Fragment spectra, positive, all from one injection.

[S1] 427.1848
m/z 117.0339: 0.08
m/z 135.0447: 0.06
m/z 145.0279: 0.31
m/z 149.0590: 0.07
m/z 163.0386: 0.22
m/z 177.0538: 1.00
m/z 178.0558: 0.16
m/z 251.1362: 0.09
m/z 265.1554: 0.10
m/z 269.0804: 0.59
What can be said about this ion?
Likely formula C23H26N2O6 ([M+H]+, ion C23H27N2O6+). Estimated probability 0.94. Observed at 278 s.
Peak formulas, by exact mass: m/z 117.0339 C8H5O+; m/z 135.0447 C8H7O2+; m/z 145.0279 C9H5O2+; m/z 149.0590 C9H9O2+; m/z 163.0386 C9H7O3+; m/z 177.0538 C10H9O3+; m/z 265.1554 C14H21N2O3+ (loss of C9H6O3); m/z 269.0804 C16H13O4+ (loss of C7H14N2O2)
Structure candidates for C23H26N2O6 [M+H]+, most likely first: COc1cc(C=CC(=O)NCCCCNC(=O)C=Cc2ccc(O)c(O)c2)ccc1O (in silico): 20%; other: 80%

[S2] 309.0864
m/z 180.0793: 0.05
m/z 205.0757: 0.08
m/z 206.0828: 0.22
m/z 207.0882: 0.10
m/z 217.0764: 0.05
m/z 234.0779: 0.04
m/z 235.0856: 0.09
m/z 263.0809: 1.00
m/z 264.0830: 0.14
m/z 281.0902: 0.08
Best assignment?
Composition C17H13N2O4+; not identified further. Likely class: Harmala alkaloids. Estimated probability 1.00. Observed at 294 s.
Peak formulas, by exact mass: m/z 180.0793 C13H10N+ (loss of C4H3NO4); m/z 205.0757 C14H9N2+ (loss of C3H4O4); m/z 206.0828 C14H10N2+•; m/z 217.0764 C15H9N2+ (loss of C2H4O4); m/z 235.0856 C15H11N2O+ (loss of C2H2O3); m/z 263.0809 C16H11N2O2+ (loss of CH2O2); m/z 281.0902 C16H13N2O3+ (loss of CO)

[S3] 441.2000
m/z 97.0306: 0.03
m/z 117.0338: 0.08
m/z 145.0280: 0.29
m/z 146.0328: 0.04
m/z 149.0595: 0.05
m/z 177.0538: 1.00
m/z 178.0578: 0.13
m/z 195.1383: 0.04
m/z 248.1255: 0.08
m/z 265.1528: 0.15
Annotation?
Level 3: C24H28N2O6 | [M+H]+ | Diferuloyl putrescine or isomer | COc1cc(C=CC(=O)NCCCCNC(=O)C=Cc2ccc(O)c(OC)c2)ccc1O. Class: Benzenoids > Phenols. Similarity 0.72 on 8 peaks. Observed at 294 s.
Peak formulas, by exact mass: m/z 117.0338 C8H5O+; m/z 145.0280 C9H5O2+; m/z 149.0595 C9H9O2+; m/z 177.0538 C10H9O3+; m/z 265.1528 C14H21N2O3+ (loss of C10H8O3)

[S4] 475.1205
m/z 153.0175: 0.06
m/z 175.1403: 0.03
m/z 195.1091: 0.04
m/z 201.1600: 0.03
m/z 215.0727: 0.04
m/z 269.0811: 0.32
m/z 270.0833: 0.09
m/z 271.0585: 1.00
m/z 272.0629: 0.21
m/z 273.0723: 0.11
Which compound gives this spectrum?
Composition C23H23O11+; not identified further. Estimated probability 0.95. Observed at 314 s.
Peak formulas, by exact mass: m/z 153.0175 C7H5O4+; m/z 269.0811 C16H13O4+; m/z 271.0585 C15H11O5+

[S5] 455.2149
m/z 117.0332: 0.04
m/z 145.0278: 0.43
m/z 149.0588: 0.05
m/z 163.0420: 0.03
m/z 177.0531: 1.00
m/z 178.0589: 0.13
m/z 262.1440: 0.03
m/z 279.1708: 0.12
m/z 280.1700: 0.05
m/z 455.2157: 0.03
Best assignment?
Likely formula C25H30N2O6 ([M+H]+, ion C25H31N2O6+). Likely class: Cinnamic acids and derivatives. Estimated probability 0.94. Observed at 319 s.
Peak formulas, by exact mass: m/z 145.0278 C9H5O2+; m/z 149.0588 C9H9O2+; m/z 177.0531 C10H9O3+; m/z 279.1708 C15H23N2O3+ (loss of C10H8O3); m/z 280.1700 C19H22NO+ (loss of C6H9NO5); m/z 455.2157 C25H31N2O6+ precursor
Structure candidates for C25H30N2O6 [M+H]+, most likely first: COc1cc(C=CC(=O)NCCCCCNC(=O)C=Cc2ccc(O)c(OC)c2)ccc1O (in silico): 21%; other: 79%

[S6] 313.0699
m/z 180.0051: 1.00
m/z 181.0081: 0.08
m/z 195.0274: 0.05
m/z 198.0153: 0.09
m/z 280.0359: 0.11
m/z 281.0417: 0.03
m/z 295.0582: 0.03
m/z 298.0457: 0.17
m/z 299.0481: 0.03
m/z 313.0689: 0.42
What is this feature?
Likely formula C17H12O6 ([M+H]+, ion C17H13O6+). Estimated probability 1.00. Observed at 356 s.
Peak formulas, by exact mass: m/z 195.0274 C9H7O5+ (loss of C8H6O); m/z 298.0457 C16H10O6+•; m/z 313.0689 C17H13O6+ precursor
Structure candidates for C17H12O6 [M+H]+, most likely first: Betavulgarin, COc1c2c(cc3occ(-c4ccccc4O)c(=O)c13)OCO2: 49%; other: 51%

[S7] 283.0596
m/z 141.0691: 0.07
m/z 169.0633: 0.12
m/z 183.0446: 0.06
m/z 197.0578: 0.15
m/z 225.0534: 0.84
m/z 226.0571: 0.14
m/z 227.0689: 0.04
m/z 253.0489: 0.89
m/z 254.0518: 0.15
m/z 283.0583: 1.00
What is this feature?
Likely formula C16H10O5 ([M+H]+, ion C16H11O5+). Likely class: Isoflavonoids. Estimated probability 0.96. Observed at 359 s.
Peak formulas, by exact mass: m/z 183.0446 C12H7O2+ (loss of C4H4O3); m/z 225.0534 C14H9O3+ (loss of C2H2O2); m/z 227.0689 C14H11O3+ (loss of C2O2); m/z 253.0489 C15H9O4+ (loss of CH2O); m/z 283.0583 C16H11O5+ precursor
Structure candidates for C16H10O5 [M+H]+, most likely first: Pseudobaptigenin, O=c1c(-c2ccc3c(c2)OCO3)coc2cc(O)ccc12: 21%; Dehydromaackiain, Oc1ccc2c(c1)OCc1c-2oc2cc3c(cc12)OCO3: 6%; other: 73%

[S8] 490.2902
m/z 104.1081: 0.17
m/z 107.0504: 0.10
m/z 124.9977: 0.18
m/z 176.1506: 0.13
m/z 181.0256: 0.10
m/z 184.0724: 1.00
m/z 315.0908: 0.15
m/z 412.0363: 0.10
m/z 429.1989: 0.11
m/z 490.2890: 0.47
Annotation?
lysophosphatidylcholine; LPC 16:3; C24H44NO7P; [M+H]+. Observed at 445 s.
Peak formulas, by exact mass: m/z 181.0256 C5H10O5P+; m/z 184.0724 C5H15NO4P+; m/z 490.2890 C24H45NO7P+ precursor

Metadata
Source given for the study: Mus musculus
Instrument: maXis
Preparation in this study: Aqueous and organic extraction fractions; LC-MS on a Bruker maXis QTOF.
Run details: extract: aqueous; material: chow diet
Dataset: Mouse dataset
Repository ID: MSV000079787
